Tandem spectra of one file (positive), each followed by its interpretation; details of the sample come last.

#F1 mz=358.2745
81.0702:100[C6H9+] 93.0702:73[C7H9+] 95.0856:68[C7H11+] 105.0700:79[C8H9+] 107.0856:78[C8H11+] 109.1011:69[C8H13+] 119.0858:100[C9H11+] 121.1017:78[C9H13+] 133.1014:67[C10H13+] 135.1170:90[C10H15+] 147.1171:66[C11H15+] 159.1173:64[C12H15+] 161.1327:67[C12H17+] 215.1803:73[C16H23+]
Assignment: Formula C23H35NO2 ([M+H]+), rings plus double bonds: 7. No structure assigned. Elutes at 356 s.

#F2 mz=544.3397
60.0814:3 86.0967:12[C5H12N+] 104.1071:16[C5H14NO+] 184.0735:100[C5H15NO4P+] 208.7589:2 499.2321:4
Assignment: [M+H]+ of LPC 20:4, C28H50NO7P (rule-based lipid annotation). Elutes at 357 s.

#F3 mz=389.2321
81.0701:39[C6H9+] 93.0699:12[C7H9+] 95.0857:67[C7H11+] 107.0857:33[C8H11+] 109.1013:33[C8H13+] 121.1016:9[C9H13+] 123.1169:42[C9H15+] 149.1327:15[C11H17+] 151.1120:33[C10H15O+] 167.0708:100[C9H11O3+] 203.1068:11[C13H15O2+] 207.1026:9[C12H15O3+] 223.1697:32[C14H23O2+] 233.1181:9[C14H17O3+]
Assignment: The ion is C23H33O5+. Elutes at 359 s.

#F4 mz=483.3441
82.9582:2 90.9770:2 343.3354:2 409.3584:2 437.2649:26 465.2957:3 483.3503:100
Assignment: No annotation. Elutes at 361 s.

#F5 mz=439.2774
70.8777:2 90.9767:5 126.0794:3 128.0320:21[C3H7NNaO3+] 149.0965:3[C10H13O+] 253.0179:3 352.2447:19[C18H35NNaO4+ (C3H5NO2 lost)] 404.9469:3 406.1206:3 421.2690:5[C21H38N2NaO5+ (H2O lost)] 437.1018:3 439.2791:100[precursor]
Assignment: C21H40N2NaO6+; most likely C21H40N2O6 as [M+Na]+. No structure assigned. Likely class: Carboxylic acids and derivatives. Elutes at 362 s.
Chance of each structure for C21H40N2O6 [M+Na]+: 7% CCCCCCCCCCCCCC(O)CC(=O)NCC(=O)NC(CO)C(=O)O (in silico) | 5% CC(C)CCCCCCCCCCC(O)CC(=O)NCC(=O)NC(CO)C(=O)O (in silico) | 88% not listed

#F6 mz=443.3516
95.0856:63[C7H11+] 97.0650:45[C6H9O+] 107.0857:33[C8H11+] 109.1014:47[C8H13+] 119.0858:38[C9H11+] 121.1013:37[C9H13+] 133.1014:40[C10H13+] 147.1171:44[C11H15+] 149.0964:32[C10H13O+] 149.1325:31[C11H17+] 175.1484:35[C13H19+] 177.1638:100[C13H21+] 189.1639:38[C14H21+] 443.3545:60[precursor]
Assignment: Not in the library, but it fragments like 22-Hydoxy-2-hopen-1-one (CC(C)(O)C1CCC2(C)C1CCC1(C)C2CCC2C3(C)C(=O)C=CC(C)(C)C3CCC21C) offset by +1.9793 = +O -CH2. Likely C29H46O3, observed as [M+H]+. The link is tentative. Elutes at 362 s.

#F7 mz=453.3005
55.0548:29[C4H7+] 111.0804:81[C7H11O+] 123.0806:75[C8H11O+] 149.0962:36[C10H13O+] 161.0960:14[C11H13O+] 185.1327:48[C14H17+] 189.1277:38[C13H17O+] 199.1478:18[C15H19+] 203.1438:25[C14H19O+] 323.2366:14[C23H31O+] 325.2524:100[C23H33O+] 389.2849:21[C28H37O+ (CH2O2 + H2O lost)] 407.2932:52[C28H39O2+ (CH2O2 lost)] 453.3002:25[precursor]
Assignment: C29H41O4+; most likely C29H40O4 as [M+H]+. No structure assigned. Elutes at 364 s.

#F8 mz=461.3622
95.0855:53[C7H11+] 109.1014:41[C8H13+] 133.1010:42[C10H13+] 147.1168:42[C11H15+] 159.1170:53[C12H15+] 161.1331:48[C12H17+] 173.1329:67[C13H17+] 175.1480:54[C13H19+] 177.1641:100[C13H21+] 189.1637:64[C14H21+] 231.1753:41[C16H23O+] 367.3000:69[C26H39O+ (C3H10O3 lost)] 407.3320:49[C29H43O+ (3 H2O lost)] 443.3533:40[C29H47O3+ (H2O lost)]
Assignment: C29H49O4+; most likely C29H48O4 as [M+H]+. No structure assigned. Elutes at 365 s.
